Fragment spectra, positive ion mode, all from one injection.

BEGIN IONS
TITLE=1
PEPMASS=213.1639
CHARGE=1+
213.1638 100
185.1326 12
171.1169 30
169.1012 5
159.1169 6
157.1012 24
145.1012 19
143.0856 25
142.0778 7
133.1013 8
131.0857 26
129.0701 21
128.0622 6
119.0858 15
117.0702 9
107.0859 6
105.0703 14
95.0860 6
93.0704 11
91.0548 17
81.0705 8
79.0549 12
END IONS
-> The ion is C16H21+. Confidence 1.00. Retention time: 6.8 min.
Peak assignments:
- m/z 213.1638 C16H21+ (precursor)
- m/z 185.1326 C14H17+ (loss of C2H4)
- m/z 171.1169 C13H15+ (loss of C3H6)
- m/z 169.1012 C13H13+ (loss of C3H8)
- m/z 159.1169 C12H15+ (loss of C4H6)
- m/z 157.1012 C12H13+ (loss of C4H8)
- m/z 145.1012 C11H13+ (loss of C5H8)
- m/z 143.0856 C11H11+ (loss of C5H10)
- m/z 142.0778 C11H10+•
- m/z 133.1013 C10H13+ (loss of C6H8)
- m/z 131.0857 C10H11+ (loss of C6H10)
- m/z 129.0701 C10H9+ (loss of C6H12)
- m/z 128.0622 C10H8+•
- m/z 119.0858 C9H11+ (loss of C7H10)
- m/z 117.0702 C9H9+ (loss of C7H12)
- m/z 107.0859 C8H11+ (loss of C8H10)
- m/z 105.0703 C8H9+ (loss of C8H12)
- m/z 95.0860 C7H11+ (loss of C9H10)
- m/z 93.0704 C7H9+ (loss of C9H12)
- m/z 91.0548 C7H7+ (loss of C9H14)
- m/z 81.0705 C6H9+ (loss of C10H12)
- m/z 79.0549 C6H7+ (loss of C10H14)

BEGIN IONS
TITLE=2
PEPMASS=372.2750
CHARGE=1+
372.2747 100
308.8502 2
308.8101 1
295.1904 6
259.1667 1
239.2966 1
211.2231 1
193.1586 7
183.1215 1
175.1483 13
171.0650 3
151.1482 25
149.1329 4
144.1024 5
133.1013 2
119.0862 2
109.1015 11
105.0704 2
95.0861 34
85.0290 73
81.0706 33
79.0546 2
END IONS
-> CAR 13:1;O, C20H37NO5, [M+H]+; acylcarnitine by its class-specific fragments. Retention time: 3.6 min.
Peak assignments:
- m/z 372.2747 C20H38NO5+ (precursor)
- m/z 193.1586 C13H21O+ (loss of C7H17NO4)
- m/z 175.1483 C13H19+ (loss of C7H19NO5)
- m/z 151.1482 C11H19+
- m/z 149.1329 C11H17+
- m/z 144.1024 C7H14NO2+
- m/z 109.1015 C8H13+
- m/z 95.0861 C7H11+
- m/z 85.0290 C4H5O2+
- m/z 81.0706 C6H9+

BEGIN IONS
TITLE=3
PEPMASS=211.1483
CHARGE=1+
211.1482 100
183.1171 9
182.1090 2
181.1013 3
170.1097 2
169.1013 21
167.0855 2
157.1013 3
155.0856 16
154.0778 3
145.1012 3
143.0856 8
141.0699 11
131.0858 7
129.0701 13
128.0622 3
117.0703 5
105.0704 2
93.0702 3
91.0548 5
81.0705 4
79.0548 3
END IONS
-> The ion is C16H19+. Confidence 0.99. Retention time: 4.4 min.
Peak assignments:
- m/z 211.1482 C16H19+ (precursor)
- m/z 183.1171 C14H15+ (loss of C2H4)
- m/z 182.1090 C14H14+•
- m/z 181.1013 C14H13+ (loss of C2H6)
- m/z 169.1013 C13H13+ (loss of C3H6)
- m/z 167.0855 C13H11+ (loss of C3H8)
- m/z 157.1013 C12H13+ (loss of C4H6)
- m/z 155.0856 C12H11+ (loss of C4H8)
- m/z 154.0778 C12H10+•
- m/z 145.1012 C11H13+ (loss of C5H6)
- m/z 143.0856 C11H11+ (loss of C5H8)
- m/z 141.0699 C11H9+ (loss of C5H10)
- m/z 131.0858 C10H11+ (loss of C6H8)
- m/z 129.0701 C10H9+ (loss of C6H10)
- m/z 128.0622 C10H8+•
- m/z 117.0703 C9H9+ (loss of C7H10)
- m/z 105.0704 C8H9+ (loss of C8H10)
- m/z 93.0702 C7H9+ (loss of C9H10)
- m/z 91.0548 C7H7+ (loss of C9H12)
- m/z 81.0705 C6H9+ (loss of C10H10)
- m/z 79.0548 C6H7+ (loss of C10H12)

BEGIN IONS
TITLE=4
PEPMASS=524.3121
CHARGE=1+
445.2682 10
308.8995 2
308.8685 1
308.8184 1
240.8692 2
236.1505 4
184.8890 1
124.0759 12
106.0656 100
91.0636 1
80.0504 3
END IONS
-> The ion is C26H48NNaO6P+. This ion alone may not settle the call. Confidence 0.94. Retention time: 6.0 min.
Peak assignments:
- m/z 124.0759 C7H10NO+
- m/z 106.0656 C7H8N+

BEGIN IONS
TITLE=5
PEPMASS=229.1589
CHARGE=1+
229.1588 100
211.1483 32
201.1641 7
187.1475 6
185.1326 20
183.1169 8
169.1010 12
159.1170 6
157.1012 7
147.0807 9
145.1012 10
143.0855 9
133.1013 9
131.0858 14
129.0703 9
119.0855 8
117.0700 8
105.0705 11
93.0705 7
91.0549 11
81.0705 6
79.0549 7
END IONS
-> The ion is C16H21O+. Confidence 1.00. Retention time: 4.4 min.
Peak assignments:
- m/z 229.1588 C16H21O+ (precursor)
- m/z 211.1483 C16H19+ (loss of H2O)
- m/z 201.1641 C15H21+ (loss of CO)
- m/z 185.1326 C14H17+ (loss of C2H4O)
- m/z 183.1169 C14H15+ (loss of C2H6O)
- m/z 169.1010 C13H13+ (loss of C3H8O)
- m/z 159.1170 C12H15+ (loss of C4H6O)
- m/z 157.1012 C12H13+ (loss of C4H8O)
- m/z 147.0807 C10H11O+ (loss of C6H10)
- m/z 145.1012 C11H13+ (loss of C5H8O)
- m/z 143.0855 C11H11+ (loss of C5H10O)
- m/z 133.1013 C10H13+ (loss of C6H8O)
- m/z 131.0858 C10H11+ (loss of C6H10O)
- m/z 129.0703 C10H9+ (loss of C6H12O)
- m/z 119.0855 C9H11+ (loss of C7H10O)
- m/z 117.0700 C9H9+ (loss of C7H12O)
- m/z 105.0705 C8H9+ (loss of C8H12O)
- m/z 93.0705 C7H9+ (loss of C9H12O)
- m/z 91.0549 C7H7+ (loss of C9H14O)
- m/z 81.0705 C6H9+ (loss of C10H12O)
- m/z 79.0549 C6H7+ (loss of C10H14O)

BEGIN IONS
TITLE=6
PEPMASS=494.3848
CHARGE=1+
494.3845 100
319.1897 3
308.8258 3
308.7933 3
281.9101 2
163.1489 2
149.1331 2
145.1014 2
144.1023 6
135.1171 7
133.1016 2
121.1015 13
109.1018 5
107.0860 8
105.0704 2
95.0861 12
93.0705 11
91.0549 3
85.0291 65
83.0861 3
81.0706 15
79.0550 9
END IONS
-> CAR 22:3;O, C29H51NO5, [M+H]+; acylcarnitine by its class-specific fragments. The places of the oxygens and of any double bond are not determined. Retention time: 4.8 min.
Peak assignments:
- m/z 494.3845 C29H52NO5+ (precursor)
- m/z 144.1023 C7H14NO2+
- m/z 135.1171 C10H15+
- m/z 121.1015 C9H13+
- m/z 109.1018 C8H13+
- m/z 107.0860 C8H11+
- m/z 95.0861 C7H11+
- m/z 93.0705 C7H9+
- m/z 91.0549 C7H7+
- m/z 85.0291 C4H5O2+
- m/z 83.0861 C6H11+
- m/z 81.0706 C6H9+
- m/z 79.0550 C6H7+

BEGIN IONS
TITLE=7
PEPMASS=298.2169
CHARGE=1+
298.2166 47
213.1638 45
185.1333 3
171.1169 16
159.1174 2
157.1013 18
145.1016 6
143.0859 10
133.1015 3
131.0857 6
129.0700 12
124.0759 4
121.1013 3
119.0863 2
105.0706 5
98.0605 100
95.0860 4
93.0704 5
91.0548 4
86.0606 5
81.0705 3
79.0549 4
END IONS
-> The ion is C20H28NO+. Confidence 0.99. Retention time: 7.3 min.
Peak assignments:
- m/z 298.2166 C20H28NO+ (precursor)
- m/z 213.1638 C16H21+ (loss of C4H7NO)
- m/z 171.1169 C13H15+ (loss of C7H13NO)
- m/z 157.1013 C12H13+ (loss of C8H15NO)
- m/z 145.1016 C11H13+ (loss of C9H15NO)
- m/z 143.0859 C11H11+ (loss of C9H17NO)
- m/z 131.0857 C10H11+ (loss of C10H17NO)
- m/z 129.0700 C10H9+ (loss of C10H19NO)
- m/z 124.0759 C7H10NO+ (loss of C13H18)
- m/z 105.0706 C8H9+ (loss of C12H19NO)
- m/z 98.0605 C5H8NO+
- m/z 93.0704 C7H9+
- m/z 86.0606 C4H8NO+
- m/z 79.0549 C6H7+

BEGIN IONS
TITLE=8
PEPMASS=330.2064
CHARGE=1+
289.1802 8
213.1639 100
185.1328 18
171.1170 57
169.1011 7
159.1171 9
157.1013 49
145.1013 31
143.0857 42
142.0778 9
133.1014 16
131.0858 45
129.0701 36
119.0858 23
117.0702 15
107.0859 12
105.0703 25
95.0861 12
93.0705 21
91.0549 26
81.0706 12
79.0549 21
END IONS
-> The ion is C20H28NO3+. Confidence 0.92. Retention time: 6.8 min.
Peak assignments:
- m/z 289.1802 C18H25O3+ (loss of C2H3N)
- m/z 213.1639 C16H21+ (loss of C4H7NO3)
- m/z 185.1328 C14H17+ (loss of C6H11NO3)
- m/z 171.1170 C13H15+ (loss of C7H13NO3)
- m/z 169.1011 C13H13+ (loss of C7H15NO3)
- m/z 159.1171 C12H15+ (loss of C8H13NO3)
- m/z 157.1013 C12H13+ (loss of C8H15NO3)
- m/z 145.1013 C11H13+ (loss of C9H15NO3)
- m/z 143.0857 C11H11+ (loss of C9H17NO3)
- m/z 133.1014 C10H13+ (loss of C10H15NO3)
- m/z 131.0858 C10H11+ (loss of C10H17NO3)
- m/z 129.0701 C10H9+
- m/z 119.0858 C9H11+
- m/z 117.0702 C9H9+
- m/z 107.0859 C8H11+
- m/z 105.0703 C8H9+
- m/z 95.0861 C7H11+
- m/z 93.0705 C7H9+
- m/z 91.0549 C7H7+
- m/z 81.0706 C6H9+
- m/z 79.0549 C6H7+

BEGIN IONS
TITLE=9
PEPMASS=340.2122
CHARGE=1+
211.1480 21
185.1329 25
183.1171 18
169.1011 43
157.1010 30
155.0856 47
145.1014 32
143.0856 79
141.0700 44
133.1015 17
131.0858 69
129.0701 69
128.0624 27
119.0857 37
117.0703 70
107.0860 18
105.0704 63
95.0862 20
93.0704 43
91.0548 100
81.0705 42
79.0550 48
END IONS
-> C18H30NO5+; most likely C18H26O5 as [M+NH4]+. No structure assigned. Confidence 0.95. Retention time: 4.6 min.
Peak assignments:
- m/z 211.1480 C16H19+ (loss of C2H11NO5)
- m/z 185.1329 C14H17+ (loss of C4H13NO5)
- m/z 183.1171 C14H15+ (loss of C4H15NO5)
- m/z 169.1011 C13H13+ (loss of C5H17NO5)
- m/z 157.1010 C12H13+ (loss of C6H17NO5)
- m/z 155.0856 C12H11+ (loss of C6H19NO5)
- m/z 145.1014 C11H13+ (loss of C7H17NO5)
- m/z 143.0856 C11H11+ (loss of C7H19NO5)
- m/z 141.0700 C11H9+ (loss of C7H21NO5)
- m/z 133.1015 C10H13+
- m/z 131.0858 C10H11+
- m/z 129.0701 C10H9+
- m/z 128.0624 C10H8+•
- m/z 119.0857 C9H11+
- m/z 117.0703 C9H9+
- m/z 107.0860 C8H11+
- m/z 105.0704 C8H9+
- m/z 95.0862 C7H11+
- m/z 93.0704 C7H9+
- m/z 91.0548 C7H7+
- m/z 81.0705 C6H9+
- m/z 79.0550 C6H7+

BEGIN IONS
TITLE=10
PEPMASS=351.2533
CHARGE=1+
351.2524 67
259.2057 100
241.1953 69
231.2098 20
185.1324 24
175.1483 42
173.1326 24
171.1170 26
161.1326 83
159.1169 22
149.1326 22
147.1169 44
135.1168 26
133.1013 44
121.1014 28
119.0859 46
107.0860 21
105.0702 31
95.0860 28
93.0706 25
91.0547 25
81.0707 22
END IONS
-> The ion is C21H35O4+. Confidence 1.00. Retention time: 5.4 min.
Peak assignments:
- m/z 351.2524 C21H35O4+ (precursor)
- m/z 259.2057 C18H27O+ (loss of C3H8O3)
- m/z 241.1953 C18H25+ (loss of C3H10O4)
- m/z 185.1324 C14H17+ (loss of C7H18O4)
- m/z 175.1483 C13H19+ (loss of C8H16O4)
- m/z 173.1326 C13H17+ (loss of C8H18O4)
- m/z 171.1170 C13H15+ (loss of C8H20O4)
- m/z 161.1326 C12H17+ (loss of C9H18O4)
- m/z 159.1169 C12H15+ (loss of C9H20O4)
- m/z 149.1326 C11H17+
- m/z 147.1169 C11H15+
- m/z 135.1168 C10H15+
- m/z 133.1013 C10H13+
- m/z 121.1014 C9H13+
- m/z 119.0859 C9H11+
- m/z 107.0860 C8H11+
- m/z 105.0702 C8H9+
- m/z 95.0860 C7H11+
- m/z 93.0706 C7H9+
- m/z 91.0547 C7H7+
- m/z 81.0707 C6H9+

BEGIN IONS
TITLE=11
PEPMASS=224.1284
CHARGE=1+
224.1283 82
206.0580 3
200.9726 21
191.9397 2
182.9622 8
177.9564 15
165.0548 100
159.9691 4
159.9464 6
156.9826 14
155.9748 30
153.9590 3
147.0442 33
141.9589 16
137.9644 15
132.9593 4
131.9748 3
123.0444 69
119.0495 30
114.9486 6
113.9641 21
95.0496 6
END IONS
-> The ion is C12H18NO3+. Confidence 0.95. Retention time: 0.9 min.
Peak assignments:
- m/z 224.1283 C12H18NO3+ (precursor)
- m/z 165.0548 C9H9O3+ (loss of C3H9N)
- m/z 147.0442 C9H7O2+ (loss of C3H11NO)
- m/z 123.0444 C7H7O2+ (loss of C5H11NO)
- m/z 119.0495 C8H7O+ (loss of C4H11NO2)
- m/z 95.0496 C6H7O+ (loss of C6H11NO2)

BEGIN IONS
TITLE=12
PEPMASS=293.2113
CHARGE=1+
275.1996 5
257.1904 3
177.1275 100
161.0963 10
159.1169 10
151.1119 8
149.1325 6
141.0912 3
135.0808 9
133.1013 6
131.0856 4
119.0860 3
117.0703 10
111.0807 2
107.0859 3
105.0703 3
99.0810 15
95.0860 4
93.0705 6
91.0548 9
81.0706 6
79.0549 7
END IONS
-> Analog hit: FA 18:3;O | [M+H]+ | delta -2.0157 | -H2. Likely C18H28O3, observed as [M+H]+. The link is tentative. Retention time: 6.0 min.
Peak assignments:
- m/z 177.1275 C12H17O+ (loss of C6H12O2)
- m/z 161.0963 C11H13O+ (loss of C7H16O2)
- m/z 159.1169 C12H15+ (loss of C6H14O3)
- m/z 151.1119 C10H15O+ (loss of C8H14O2)
- m/z 149.1325 C11H17+ (loss of C7H12O3)
- m/z 141.0912 C8H13O2+ (loss of C10H16O)
- m/z 135.0808 C9H11O+ (loss of C9H18O2)
- m/z 133.1013 C10H13+ (loss of C8H16O3)
- m/z 131.0856 C10H11+ (loss of C8H18O3)
- m/z 119.0860 C9H11+ (loss of C9H18O3)
- m/z 117.0703 C9H9+ (loss of C9H20O3)
- m/z 107.0859 C8H11+ (loss of C10H18O3)
- m/z 105.0703 C8H9+ (loss of C10H20O3)
- m/z 99.0810 C6H11O+ (loss of C12H18O2)
- m/z 95.0860 C7H11+ (loss of C11H18O3)
- m/z 93.0705 C7H9+
- m/z 91.0548 C7H7+
- m/z 81.0706 C6H9+
- m/z 79.0549 C6H7+

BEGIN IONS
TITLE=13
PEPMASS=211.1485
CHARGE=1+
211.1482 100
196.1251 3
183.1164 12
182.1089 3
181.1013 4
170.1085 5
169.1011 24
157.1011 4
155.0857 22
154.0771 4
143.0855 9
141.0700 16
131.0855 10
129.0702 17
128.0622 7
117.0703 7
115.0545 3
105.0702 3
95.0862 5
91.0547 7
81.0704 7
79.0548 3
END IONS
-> The ion is C16H19+. Confidence 0.99. Retention time: 5.1 min.
Peak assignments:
- m/z 211.1482 C16H19+ (precursor)
- m/z 196.1251 C15H16+•
- m/z 182.1089 C14H14+•
- m/z 181.1013 C14H13+ (loss of C2H6)
- m/z 169.1011 C13H13+ (loss of C3H6)
- m/z 157.1011 C12H13+ (loss of C4H6)
- m/z 155.0857 C12H11+ (loss of C4H8)
- m/z 143.0855 C11H11+ (loss of C5H8)
- m/z 141.0700 C11H9+ (loss of C5H10)
- m/z 131.0855 C10H11+ (loss of C6H8)
- m/z 129.0702 C10H9+ (loss of C6H10)
- m/z 128.0622 C10H8+•
- m/z 117.0703 C9H9+ (loss of C7H10)
- m/z 115.0545 C9H7+ (loss of C7H12)
- m/z 105.0702 C8H9+ (loss of C8H10)
- m/z 95.0862 C7H11+ (loss of C9H8)
- m/z 91.0547 C7H7+ (loss of C9H12)
- m/z 81.0704 C6H9+ (loss of C10H10)
- m/z 79.0548 C6H7+ (loss of C10H12)

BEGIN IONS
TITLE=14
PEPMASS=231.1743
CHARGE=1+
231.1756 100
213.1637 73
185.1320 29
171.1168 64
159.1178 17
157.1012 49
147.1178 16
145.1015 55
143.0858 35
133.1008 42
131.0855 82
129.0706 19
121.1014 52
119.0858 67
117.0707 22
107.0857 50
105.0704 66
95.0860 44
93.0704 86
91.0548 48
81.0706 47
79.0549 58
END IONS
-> The ion is C16H23O+. Confidence 1.00. Retention time: 6.9 min.
Peak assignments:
- m/z 231.1756 C16H23O+ (precursor)
- m/z 213.1637 C16H21+ (loss of H2O)
- m/z 171.1168 C13H15+ (loss of C3H8O)
- m/z 159.1178 C12H15+ (loss of C4H8O)
- m/z 157.1012 C12H13+ (loss of C4H10O)
- m/z 147.1178 C11H15+ (loss of C5H8O)
- m/z 145.1015 C11H13+ (loss of C5H10O)
- m/z 143.0858 C11H11+ (loss of C5H12O)
- m/z 133.1008 C10H13+ (loss of C6H10O)
- m/z 131.0855 C10H11+ (loss of C6H12O)
- m/z 129.0706 C10H9+ (loss of C6H14O)
- m/z 121.1014 C9H13+ (loss of C7H10O)
- m/z 119.0858 C9H11+ (loss of C7H12O)
- m/z 117.0707 C9H9+ (loss of C7H14O)
- m/z 107.0857 C8H11+ (loss of C8H12O)
- m/z 105.0704 C8H9+ (loss of C8H14O)
- m/z 95.0860 C7H11+ (loss of C9H12O)
- m/z 93.0704 C7H9+ (loss of C9H14O)
- m/z 91.0548 C7H7+ (loss of C9H16O)
- m/z 81.0706 C6H9+ (loss of C10H14O)
- m/z 79.0549 C6H7+ (loss of C10H16O)

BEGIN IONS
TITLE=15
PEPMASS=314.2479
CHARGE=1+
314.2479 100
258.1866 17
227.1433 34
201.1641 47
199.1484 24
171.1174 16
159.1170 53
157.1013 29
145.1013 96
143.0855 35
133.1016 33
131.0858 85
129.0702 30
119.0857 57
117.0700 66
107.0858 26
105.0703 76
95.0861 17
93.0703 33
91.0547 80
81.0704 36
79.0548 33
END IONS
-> The ion is C21H32NO+. Confidence 0.97. Retention time: 8.4 min.
Peak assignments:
- m/z 314.2479 C21H32NO+ (precursor)
- m/z 258.1866 C17H24NO+ (loss of C4H8)
- m/z 227.1433 C16H19O+ (loss of C5H13N)
- m/z 201.1641 C15H21+ (loss of C6H11NO)
- m/z 199.1484 C15H19+ (loss of C6H13NO)
- m/z 171.1174 C13H15+ (loss of C8H17NO)
- m/z 159.1170 C12H15+ (loss of C9H17NO)
- m/z 157.1013 C12H13+ (loss of C9H19NO)
- m/z 145.1013 C11H13+ (loss of C10H19NO)
- m/z 143.0855 C11H11+ (loss of C10H21NO)
- m/z 133.1016 C10H13+ (loss of C11H19NO)
- m/z 131.0858 C10H11+ (loss of C11H21NO)
- m/z 129.0702 C10H9+ (loss of C11H23NO)
- m/z 119.0857 C9H11+ (loss of C12H21NO)
- m/z 117.0700 C9H9+ (loss of C12H23NO)
- m/z 107.0858 C8H11+
- m/z 105.0703 C8H9+
- m/z 95.0861 C7H11+
- m/z 93.0703 C7H9+
- m/z 91.0547 C7H7+
- m/z 81.0704 C6H9+
- m/z 79.0548 C6H7+

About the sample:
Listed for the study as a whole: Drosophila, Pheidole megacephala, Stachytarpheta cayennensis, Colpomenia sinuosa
MS platform: Q Exactive
This injection: material: insect; extract: methanol-water (4:1); method: C18 reverse phase, positive mode, Q Exactive; latitude and longitude as deposited: 21.64 N, 158.07 W
Data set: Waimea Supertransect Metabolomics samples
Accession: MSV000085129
